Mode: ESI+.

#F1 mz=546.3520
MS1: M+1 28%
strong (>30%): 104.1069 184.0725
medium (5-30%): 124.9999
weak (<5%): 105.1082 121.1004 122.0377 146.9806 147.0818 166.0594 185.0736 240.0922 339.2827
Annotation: Ion C28H53NO7P+, likely [M+H]+ of C28H52NO7P; structure open. Likely class: Glycerophospholipids. (p = 0.97). Eluted at 9.1 min. Energy setting: 41.
Fragment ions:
  104.1069 = C5H14NO+
  124.9999 = C2H6O4P+
  184.0725 = C5H15NO4P+

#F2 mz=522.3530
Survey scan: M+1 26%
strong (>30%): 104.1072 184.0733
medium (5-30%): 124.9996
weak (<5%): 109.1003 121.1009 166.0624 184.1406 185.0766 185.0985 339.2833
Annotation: [M+H]+ of LPC 18:1, C26H52NO7P (rule-based lipid annotation). Eluted at 9.2 min. Energy setting: 39.
Fragment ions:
  104.1072 = C5H14NO+
  124.9996 = C2H6O4P+

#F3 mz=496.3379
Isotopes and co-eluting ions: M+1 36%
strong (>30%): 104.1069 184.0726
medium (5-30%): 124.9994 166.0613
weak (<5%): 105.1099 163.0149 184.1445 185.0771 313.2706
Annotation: LPC 16:0, C24H50NO7P, [M+H]+; lysophosphatidylcholine by its class-specific fragments. Eluted at 9.2 min. Energy setting: 37.
Fragment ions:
  104.1069 = C5H14NO+
  124.9994 = C2H6O4P+
  166.0613 = C5H13NO3P+
  184.0726 = C5H15NO4P+

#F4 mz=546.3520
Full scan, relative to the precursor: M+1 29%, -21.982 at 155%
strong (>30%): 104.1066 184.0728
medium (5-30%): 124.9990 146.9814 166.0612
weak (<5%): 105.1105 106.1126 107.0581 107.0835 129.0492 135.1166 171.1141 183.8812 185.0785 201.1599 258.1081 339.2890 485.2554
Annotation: Ion C28H53NO7P+, likely [M+H]+ of C28H52NO7P; structure open. Likely class: Glycerophospholipids. (p = 0.97). Eluted at 9.3 min. Energy setting: 41.
Fragment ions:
  104.1066 = C5H14NO+
  124.9990 = C2H6O4P+
  166.0612 = C5H13NO3P+
  184.0728 = C5H15NO4P+

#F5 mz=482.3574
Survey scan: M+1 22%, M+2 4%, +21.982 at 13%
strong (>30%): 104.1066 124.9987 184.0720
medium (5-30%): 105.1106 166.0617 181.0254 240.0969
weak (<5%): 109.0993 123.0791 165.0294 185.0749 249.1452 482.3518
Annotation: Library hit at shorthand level: LPC O-16:0 | C24H52NO6P | [M+H]+. Class: ether lysophosphatidylcholine. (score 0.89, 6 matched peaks). Eluted at 9.3 min. Energy setting: 36.
Fragment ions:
  104.1066 = C5H14NO+
  124.9987 = C2H6O4P+
  181.0254 = C5H10O5P+
  184.0720 = C5H15NO4P+
  482.3518 = C24H53NO6P+ (precursor)

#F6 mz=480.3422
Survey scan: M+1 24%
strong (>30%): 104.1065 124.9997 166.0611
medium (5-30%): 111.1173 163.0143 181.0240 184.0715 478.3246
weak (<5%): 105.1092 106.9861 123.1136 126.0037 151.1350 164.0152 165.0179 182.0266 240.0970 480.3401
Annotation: Level 3: C24H50NO6P | [M+H]+ | LPC O-16:1 or isomer. Double-bond position and branching are not determined. Class: ether lysophosphatidylcholine. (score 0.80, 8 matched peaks). Eluted at 9.3 min. Energy setting: 36.
Fragment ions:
  104.1065 = C5H14NO+
  124.9997 = C2H6O4P+
  166.0611 = C5H13NO3P+
  181.0240 = C5H10O5P+
  184.0715 = C5H15NO4P+
  480.3401 = C24H51NO6P+ (precursor)

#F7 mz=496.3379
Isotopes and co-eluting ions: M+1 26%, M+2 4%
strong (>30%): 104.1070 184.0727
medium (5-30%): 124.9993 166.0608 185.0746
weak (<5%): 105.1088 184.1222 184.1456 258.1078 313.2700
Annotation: [M+H]+ of LPC 16:0, C24H50NO7P (rule-based lipid annotation). Eluted at 9.4 min. Energy setting: 37.
Fragment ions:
  104.1070 = C5H14NO+
  124.9993 = C2H6O4P+
  166.0608 = C5H13NO3P+
  184.0727 = C5H15NO4P+

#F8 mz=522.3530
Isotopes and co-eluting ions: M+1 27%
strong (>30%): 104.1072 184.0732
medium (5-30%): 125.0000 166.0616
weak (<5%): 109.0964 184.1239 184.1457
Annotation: LPC 18:1, C26H52NO7P, [M+H]+; lysophosphatidylcholine by its class-specific fragments. Eluted at 9.4 min. Energy setting: 39.
Fragment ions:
  104.1072 = C5H14NO+
  125.0000 = C2H6O4P+
  166.0616 = C5H13NO3P+
  184.0732 = C5H15NO4P+

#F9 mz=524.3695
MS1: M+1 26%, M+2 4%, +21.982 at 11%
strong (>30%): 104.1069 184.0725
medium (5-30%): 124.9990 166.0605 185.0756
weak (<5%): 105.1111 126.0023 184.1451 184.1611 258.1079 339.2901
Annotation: [M+H]+ of LPC 18:0, C26H54NO7P (rule-based lipid annotation). The spectrum gives chain length, not branching or attachment site. Eluted at 9.4 min. Energy setting: 39.
Fragment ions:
  104.1069 = C5H14NO+
  124.9990 = C2H6O4P+
  184.0725 = C5H15NO4P+

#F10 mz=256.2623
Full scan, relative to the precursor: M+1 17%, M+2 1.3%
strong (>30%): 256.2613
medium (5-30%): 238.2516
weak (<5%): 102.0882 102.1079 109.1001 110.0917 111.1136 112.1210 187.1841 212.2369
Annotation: The ion is C16H34NO+. May be an in-source fragment. (p = 0.97). Eluted at 9.4 min. Energy setting: 18.
Fragment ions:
  109.1001 = C8H13+
  212.2369 = C14H30N+
  238.2516 = C16H32N+
  256.2613 = C16H34NO+ (precursor)

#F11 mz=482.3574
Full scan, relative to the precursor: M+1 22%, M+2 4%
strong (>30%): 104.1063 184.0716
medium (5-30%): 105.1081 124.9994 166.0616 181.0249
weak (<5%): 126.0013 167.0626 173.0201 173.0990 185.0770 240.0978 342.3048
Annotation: Lipid LPC O-16:0 (C24H52NO6P, [M+H]+), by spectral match. Alternative with the same formula: PC O-16:0. Compound class: ether lysophosphatidylcholine. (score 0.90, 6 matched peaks). Eluted at 9.4 min. Energy setting: 36.
Fragment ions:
  104.1063 = C5H14NO+
  124.9994 = C2H6O4P+
  181.0249 = C5H10O5P+
  184.0716 = C5H15NO4P+
  240.0978 = C8H19NO5P+

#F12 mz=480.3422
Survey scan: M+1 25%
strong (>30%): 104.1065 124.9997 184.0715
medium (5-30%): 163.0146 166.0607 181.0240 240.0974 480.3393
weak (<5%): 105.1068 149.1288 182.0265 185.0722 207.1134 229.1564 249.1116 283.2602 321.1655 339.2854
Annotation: C24H50NO6P, seen as [M+H]+: LPC O-16:1. The chain is known only by its carbons and double bonds. Belongs to ether lysophosphatidylcholine. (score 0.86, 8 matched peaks). Eluted at 9.4 min. Energy setting: 36.
Fragment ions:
  104.1065 = C5H14NO+
  124.9997 = C2H6O4P+
  166.0607 = C9H10O3+•
  181.0240 = C5H10O5P+
  184.0715 = C5H15NO4P+
  240.0974 = C8H19NO5P+
  480.3393 = C24H51NO6P+ (precursor)

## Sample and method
Sample origin: Homo sapiens
Mass spectrometer: Agilent 6550 QTOF
Sample: method: RPLC positive mode; material: follicular fluid; clinical group: unexplained infertility; sample source: Follicular fluid; fertility status: UI
Study: Dysregulated Follicular Fluid Metabolism in Women with Unexplained Infertility
